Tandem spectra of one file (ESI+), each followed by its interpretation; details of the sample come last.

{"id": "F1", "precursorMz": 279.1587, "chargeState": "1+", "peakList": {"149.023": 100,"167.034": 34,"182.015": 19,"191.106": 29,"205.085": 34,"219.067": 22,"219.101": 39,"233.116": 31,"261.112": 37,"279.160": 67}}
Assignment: Ion formula C16H23O4+; adduct and structure open. Class: Benzene and substituted derivatives. Confidence 0.99. Observed at 0.5 min.
Candidates for C16H22O4 [M+H]+, with the chance of each: Dibutyl phthalate, CCCCOC(=O)c1ccccc1C(=O)OCCCC: 5% | Diisobutyl phthalate, CC(C)COC(=O)c1ccccc1C(=O)OCC(C)C: 4% | 2-Methyl butyl propyl phthalate, CCCOC(=O)c1ccccc1C(=O)OCC(C)CC: 3% | Octyl hydrogen phthalate, CCCCCCCCOC(=O)c1ccccc1C(=O)O: 3% | other: 85%

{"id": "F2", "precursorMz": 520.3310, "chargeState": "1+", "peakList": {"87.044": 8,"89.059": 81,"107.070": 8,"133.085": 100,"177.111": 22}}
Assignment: [M+NH4]+ of C22H46O12: undecaethylene glycol, OCCOCCOCCOCCOCCOCCOCCOCCOCCOCCOCCO. Class: Organooxygen compounds. Confidence 0.93. Observed at 3.8 min.
Candidates for C22H46O12 [M+NH4]+, with the chance of each: undecaethylene glycol, OCCOCCOCCOCCOCCOCCOCCOCCOCCOCCOCCO: 93% | other: 7%

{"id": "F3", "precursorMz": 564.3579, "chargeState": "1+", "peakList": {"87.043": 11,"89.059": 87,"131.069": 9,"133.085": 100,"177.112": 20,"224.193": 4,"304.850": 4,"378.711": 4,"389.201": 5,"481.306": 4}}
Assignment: Fragment formulas: 177.112 C8H17O4+, 133.085 C6H13O3+, 89.059 C4H9O2+. [M+NH4]+ of C24H50O13: dodecaethylene glycol, OCCOCCOCCOCCOCCOCCOCCOCCOCCOCCOCCOCCO. Class: Organooxygen compounds. Confidence 0.95. Observed at 4.0 min.
Candidates for C24H50O13 [M+NH4]+, with the chance of each: dodecaethylene glycol, OCCOCCOCCOCCOCCOCCOCCOCCOCCOCCOCCOCCO: 95% | other: 5%

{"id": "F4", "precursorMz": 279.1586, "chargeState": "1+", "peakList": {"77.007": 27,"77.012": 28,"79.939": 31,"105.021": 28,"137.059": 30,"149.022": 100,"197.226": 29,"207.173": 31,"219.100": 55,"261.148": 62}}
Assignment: Main product ions: 261.148 C16H21O3+, 219.100 C13H15O3+, 207.173 C14H23O+, 149.022 C8H5O3+. Ion formula C16H23O4+; adduct and structure open. Confidence 0.98. Observed at 7.2 min.

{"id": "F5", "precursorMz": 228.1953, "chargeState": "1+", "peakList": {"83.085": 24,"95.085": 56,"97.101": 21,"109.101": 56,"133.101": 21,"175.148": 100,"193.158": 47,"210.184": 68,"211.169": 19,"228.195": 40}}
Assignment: Main product ions: 210.184 C13H24NO+, 175.148 C13H19+, 109.101 C8H13+. Ion formula C13H26NO2+; adduct and structure open. Class: Fatty Acyls. Confidence 1.00. Observed at 7.3 min.

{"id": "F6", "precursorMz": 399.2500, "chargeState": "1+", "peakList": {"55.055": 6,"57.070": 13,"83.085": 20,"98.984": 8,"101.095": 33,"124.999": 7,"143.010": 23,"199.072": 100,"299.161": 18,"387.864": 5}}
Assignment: C18H39O7P, seen as [M+H]+. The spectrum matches Tri(butoxyethyl)phosphate, CCCCOCCOP(=O)(OCCOCCCC)OCCOCCCC (MSI level 2). (Organic acids and derivatives > Organic phosphoric acids and derivatives). Observed at 9.6 min.

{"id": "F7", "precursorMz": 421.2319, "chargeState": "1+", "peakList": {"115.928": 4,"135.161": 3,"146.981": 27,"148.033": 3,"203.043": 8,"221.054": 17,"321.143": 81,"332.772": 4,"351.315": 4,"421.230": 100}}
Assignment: C18H39NaO7P+; most likely C18H39O7P as [M+Na]+. No structure assigned. Class: Organic phosphoric acids and derivatives. Confidence 0.97. Observed at 9.6 min.
Candidates for C18H39O7P [M+Na]+, with the chance of each: Tri(butoxyethyl)phosphate, CCCCOCCOP(=O)(OCCOCCCC)OCCOCCCC: 17% | other: 83%

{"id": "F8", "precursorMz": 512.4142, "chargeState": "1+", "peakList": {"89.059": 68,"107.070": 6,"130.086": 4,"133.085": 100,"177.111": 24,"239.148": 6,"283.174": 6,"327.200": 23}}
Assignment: C26H58NO8+; most likely C26H54O8 as [M+NH4]+. No structure assigned. Class: Organooxygen compounds. Confidence 0.95. Observed at 10.1 min.
Candidates for C26H54O8 [M+NH4]+, with the chance of each: Dodecylheptaglycol, CCCCCCCCCCCCOCCOCCOCCOCCOCCOCCOCCO: 30% | CCCCCCCCCCC(C)OCCOCCOCCOCCOCCOCCOCCO (in silico): 5% | other: 65%

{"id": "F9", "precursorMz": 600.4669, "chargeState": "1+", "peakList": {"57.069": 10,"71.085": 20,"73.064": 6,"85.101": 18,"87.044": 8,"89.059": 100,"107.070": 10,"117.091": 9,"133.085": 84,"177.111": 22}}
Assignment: Ion formula C30H66NO10+; adduct and structure open. Class: Organooxygen compounds. Confidence 1.00. Observed at 10.2 min.

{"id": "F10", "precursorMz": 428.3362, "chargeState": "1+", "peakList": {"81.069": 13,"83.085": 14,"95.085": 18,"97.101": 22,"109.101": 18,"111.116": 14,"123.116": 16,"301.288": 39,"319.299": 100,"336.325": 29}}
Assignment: Ion formula C24H46NO5+; adduct and structure open. Confidence 0.96. Observed at 10.3 min.

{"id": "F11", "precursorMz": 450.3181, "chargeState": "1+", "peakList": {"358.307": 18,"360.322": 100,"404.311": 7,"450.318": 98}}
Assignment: Ion formula C24H45NNaO5+; adduct and structure open. This ion alone may not settle the call. Confidence 0.94. Observed at 10.3 min.

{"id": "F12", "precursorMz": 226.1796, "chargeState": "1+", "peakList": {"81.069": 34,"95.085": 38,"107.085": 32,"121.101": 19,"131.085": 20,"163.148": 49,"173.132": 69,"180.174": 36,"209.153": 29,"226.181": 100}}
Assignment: Fragment formulas: 173.132 C13H17+, 163.148 C12H19+, 95.085 C7H11+. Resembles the [M+H-H2O]+ spectrum of Brassylic acid (O=C(O)CCCCCCCCCCCC(=O)O, m/z 227.1642); the precursor differs by +HN -O. (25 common, 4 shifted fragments) Ion formula C13H24NO2+. The formula is firmer than the structure. Observed at 10.9 min.

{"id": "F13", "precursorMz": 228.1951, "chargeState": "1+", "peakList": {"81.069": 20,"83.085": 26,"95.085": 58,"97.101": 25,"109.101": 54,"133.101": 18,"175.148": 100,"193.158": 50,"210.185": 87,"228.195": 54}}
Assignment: Main product ions: 210.185 C13H24NO+, 175.148 C13H19+, 109.101 C8H13+, 95.085 C7H11+. Ion formula C13H26NO2+; adduct and structure open. Class: Fatty Acyls. Confidence 1.00. Observed at 11.0 min.

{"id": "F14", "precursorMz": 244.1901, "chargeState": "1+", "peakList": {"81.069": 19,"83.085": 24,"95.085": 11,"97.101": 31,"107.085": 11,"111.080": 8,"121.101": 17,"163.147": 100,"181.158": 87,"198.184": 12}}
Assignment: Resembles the [M+H]+ spectrum of Brassylic acid (O=C(O)CCCCCCCCCCCC(=O)O, m/z 245.1747); the precursor differs by +HN -O. 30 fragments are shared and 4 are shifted. Formula C13H25NO3, [M+H]+. Suggests O replaced by NH (such as acid to amide). The link is tentative. Observed at 11.0 min.

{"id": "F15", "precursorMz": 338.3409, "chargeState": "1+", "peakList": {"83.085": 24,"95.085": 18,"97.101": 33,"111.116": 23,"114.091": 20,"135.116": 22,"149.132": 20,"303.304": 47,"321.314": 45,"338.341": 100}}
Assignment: Ion formula C22H44NO+; adduct and structure open. Class: Fatty Acyls. Confidence 1.00. Observed at 11.1 min.

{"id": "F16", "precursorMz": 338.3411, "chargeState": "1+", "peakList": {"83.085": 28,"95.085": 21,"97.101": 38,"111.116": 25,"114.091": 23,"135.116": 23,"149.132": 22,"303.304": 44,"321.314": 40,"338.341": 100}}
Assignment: Peaks explained: 321.314 C22H41O+, 303.304 C22H39+. C22H44NO+; most likely C22H43NO as [M+H]+. No structure assigned. Class: Fatty Acyls. Confidence 0.98. Observed at 12.0 min.

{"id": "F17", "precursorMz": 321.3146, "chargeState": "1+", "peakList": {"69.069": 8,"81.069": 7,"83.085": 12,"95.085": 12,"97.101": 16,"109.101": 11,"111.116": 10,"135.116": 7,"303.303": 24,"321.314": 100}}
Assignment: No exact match. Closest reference: FA 18:1 ([M+H-H2O]+ 265.2526), shifted by +56.0626 (+C4H8). 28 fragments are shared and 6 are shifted. Ion formula C22H41O+. Likely change: C4H8 more (longer chain). May be an in-source fragment of F16. Observed at 12.1 min.

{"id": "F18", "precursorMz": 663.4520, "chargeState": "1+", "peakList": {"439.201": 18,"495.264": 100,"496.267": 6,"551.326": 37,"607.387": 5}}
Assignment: C42H63O4P, seen as [M+H]+. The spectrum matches Tris(2,4-di-tert-butylphenyl)phosphate, CC(C)(C)c1ccc(OP(=O)(Oc2ccc(C(C)(C)C)cc2C(C)(C)C)Oc2ccc(C(C)(C)C)cc2C(C)(C)C)c(C(C)(C)C)c1 (MSI level 2). Compound class: Organic acids and derivatives / Organic phosphoric acids and derivatives. Observed at 12.5 min.

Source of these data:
MS platform: Q Exactive
Study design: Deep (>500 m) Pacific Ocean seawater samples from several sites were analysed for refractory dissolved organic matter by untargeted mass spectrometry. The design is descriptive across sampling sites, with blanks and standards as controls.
Run type: blank
Title: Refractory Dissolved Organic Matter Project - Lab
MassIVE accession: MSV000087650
